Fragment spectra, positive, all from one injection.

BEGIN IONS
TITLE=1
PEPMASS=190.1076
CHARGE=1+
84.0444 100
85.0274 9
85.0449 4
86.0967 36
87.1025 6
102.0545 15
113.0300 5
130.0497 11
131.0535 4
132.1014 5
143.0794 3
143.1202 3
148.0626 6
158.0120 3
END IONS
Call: Ion formula C8H16NO4+; adduct and structure open. Likely class: Carboxylic acids and derivatives. Retention time: 1.2 min.
Peaks:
- 132.1014 = C6H14NO2+ (loss of C2H2O2)
- 130.0497 = C5H8NO3+ (loss of C3H8O)
- 102.0545 = C4H8NO2+ (loss of C4H8O2)
- 86.0967 = C5H12N+
- 84.0444 = C4H6NO+

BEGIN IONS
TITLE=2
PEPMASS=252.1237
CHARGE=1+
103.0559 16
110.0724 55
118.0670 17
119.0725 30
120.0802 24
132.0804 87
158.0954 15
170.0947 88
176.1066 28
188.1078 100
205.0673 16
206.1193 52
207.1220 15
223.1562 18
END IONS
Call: C13H18NO4+; most likely C13H17NO4 as [M+H]+. No structure assigned. Likely class: Carboxylic acids and derivatives. Retention time: 1.4 min.
Peaks:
- 206.1193 = C12H16NO2+ (loss of CH2O2)
- 188.1078 = C12H14NO+ (loss of CH2O2 + H2O)
- 176.1066 = C11H14NO+ (loss of C2H4O3)
- 132.0804 = C9H10N+
- 120.0802 = C8H10N+
- 119.0725 = C8H9N+•
Ranked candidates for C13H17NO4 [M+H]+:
- O=C(O)C1CC(O)CN1CC(O)c1ccccc1, p=7%
- O=C(O)C(Cc1ccccc1)NCC(O)C1CO1 (in silico), p=3%
- something else, p=90%

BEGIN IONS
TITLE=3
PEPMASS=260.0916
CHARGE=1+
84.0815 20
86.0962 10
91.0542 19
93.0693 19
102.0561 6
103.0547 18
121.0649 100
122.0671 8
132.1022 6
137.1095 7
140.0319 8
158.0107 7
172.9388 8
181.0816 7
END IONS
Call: Ion formula C14H14NO4+; adduct and structure open. Retention time: 1.9 min.
Peaks:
- 121.0649 = C8H9O+
- 103.0547 = C8H7+
- 102.0561 = C4H8NO2+
- 93.0693 = C7H9+
- 91.0542 = C7H7+

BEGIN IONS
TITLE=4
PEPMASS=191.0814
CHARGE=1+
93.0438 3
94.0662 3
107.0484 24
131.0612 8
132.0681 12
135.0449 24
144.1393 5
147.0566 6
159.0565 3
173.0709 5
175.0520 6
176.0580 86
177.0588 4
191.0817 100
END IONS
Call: Ion formula C10H11N2O2+; adduct and structure open. Retention time: 2.2 min.
Peaks:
- 191.0817 = C10H11N2O2+ (precursor)
- 176.0580 = C9H8N2O2+•
- 173.0709 = C10H9N2O+ (loss of H2O)
- 147.0566 = C8H7N2O+ (loss of C2H4O)
- 135.0449 = C8H7O2+ (loss of C2H4N2)
- 132.0681 = C8H8N2+•
- 131.0612 = C8H7N2+ (loss of C2H4O2)

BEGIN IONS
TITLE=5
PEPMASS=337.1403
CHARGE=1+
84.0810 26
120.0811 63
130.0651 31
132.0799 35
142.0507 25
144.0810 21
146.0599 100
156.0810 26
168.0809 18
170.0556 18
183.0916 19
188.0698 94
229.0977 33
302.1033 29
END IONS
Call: C16H21N2O6+; most likely C16H20N2O6 as [M+H]+. No structure assigned. Retention time: 2.3 min.
Peaks:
- 302.1033 = C16H16NO5+ (loss of H2O + NH3)
- 229.0977 = C13H13N2O2+
- 183.0916 = C12H11N2+
- 168.0809 = C12H10N+
- 156.0810 = C11H10N+
- 146.0599 = C9H8NO+
- 144.0810 = C10H10N+
- 142.0507 = C6H8NO3+
- 130.0651 = C9H8N+
- 120.0811 = C8H10N+
- 84.0810 = C5H10N+
Ranked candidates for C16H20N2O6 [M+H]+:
- NC(Cc1cn(C2OCC(O)C(O)C2O)c2ccccc12)C(=O)O, p=11%
- NC(Cc1cn(C2OC(CO)C(O)C2O)c2ccccc12)C(=O)O (in silico), p=9%
- O=C(O)C1Cc2c([nH]c3ccccc23)C(C(O)C(O)C(O)CO)N1, p=8%
- NC(Cc1c(C2OCC(O)C(O)C2O)[nH]c2ccccc12)C(=O)O, p=7%
- something else, p=65%

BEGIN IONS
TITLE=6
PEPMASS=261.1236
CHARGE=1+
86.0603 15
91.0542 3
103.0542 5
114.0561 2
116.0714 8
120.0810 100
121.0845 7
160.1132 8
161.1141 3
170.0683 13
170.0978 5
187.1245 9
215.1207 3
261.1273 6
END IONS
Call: Ion formula C14H17N2O3+; adduct and structure open. Likely class: Carboxylic acids and derivatives. Retention time: 2.5 min.
Peaks:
- 187.1245 = C12H15N2+ (loss of C2H2O3)
- 170.0978 = C12H12N+ (loss of C2H5NO3)
- 170.0683 = C7H10N2O3+•
- 160.1132 = C11H14N+
- 120.0810 = C8H10N+
- 116.0714 = C5H10NO2+
- 103.0542 = C8H7+
- 86.0603 = C4H8NO+

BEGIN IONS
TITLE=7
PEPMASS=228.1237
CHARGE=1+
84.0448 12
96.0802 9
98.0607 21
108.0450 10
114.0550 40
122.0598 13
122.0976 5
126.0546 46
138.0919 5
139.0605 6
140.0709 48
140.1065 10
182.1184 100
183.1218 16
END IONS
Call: C11H18NO4+; most likely C11H17NO4 as [M+H]+. No structure assigned. Likely class: Carboxylic acids and derivatives. Retention time: 3.1 min.
Peaks:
- 182.1184 = C10H16NO2+ (loss of CH2O2)
- 140.1065 = C8H14NO+ (loss of C3H4O3)
- 140.0709 = C7H10NO2+ (loss of C4H8O2)
- 138.0919 = C8H12NO+ (loss of C3H6O3)
- 126.0546 = C6H8NO2+
- 122.0976 = C8H12N+
- 122.0598 = C7H8NO+
- 114.0550 = C5H8NO2+
- 108.0450 = C6H6NO+
- 98.0607 = C5H8NO+
- 96.0802 = C6H10N+
- 84.0448 = C4H6NO+

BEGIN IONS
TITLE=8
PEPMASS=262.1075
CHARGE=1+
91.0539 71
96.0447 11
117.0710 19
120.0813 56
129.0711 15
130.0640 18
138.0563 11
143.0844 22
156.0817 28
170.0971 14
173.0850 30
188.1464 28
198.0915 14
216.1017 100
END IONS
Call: C14H16NO4+; most likely C14H15NO4 as [M+H]+. No structure assigned. Retention time: 3.3 min.
Peaks:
- 216.1017 = C13H14NO2+ (loss of CH2O2)
- 198.0915 = C13H12NO+ (loss of CH2O2 + H2O)
- 173.0850 = C11H11NO+•
- 170.0971 = C12H12N+ (loss of C2H4O4)
- 156.0817 = C11H10N+
- 138.0563 = C7H8NO2+
- 129.0711 = C10H9+
- 120.0813 = C8H10N+
- 117.0710 = C9H9+
- 96.0447 = C5H6NO+
- 91.0539 = C7H7+

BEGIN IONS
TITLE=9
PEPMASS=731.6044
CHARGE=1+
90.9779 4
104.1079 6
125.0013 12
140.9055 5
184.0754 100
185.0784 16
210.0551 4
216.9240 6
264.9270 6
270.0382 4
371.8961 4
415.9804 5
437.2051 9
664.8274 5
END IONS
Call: SM 36:1;O2, C41H83N2O6P, [M+H]+; sphingomyelin by its class-specific fragments. Retention time: 6.2 min.
Peaks:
- 184.0754 = C12H10NO+
- 104.1079 = C5H14NO+

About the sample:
Organism: Prevotella buccae
Instrument: maXis
Run details: material: bacterial culture; strain: Prevotella buccae D17; extract: methanol; method: polar C18 reverse phase, positive ESI, maXis Q-ToF; time: 72 h anaerobic incubation; medium: fecal culture medium with bile salts
Dataset: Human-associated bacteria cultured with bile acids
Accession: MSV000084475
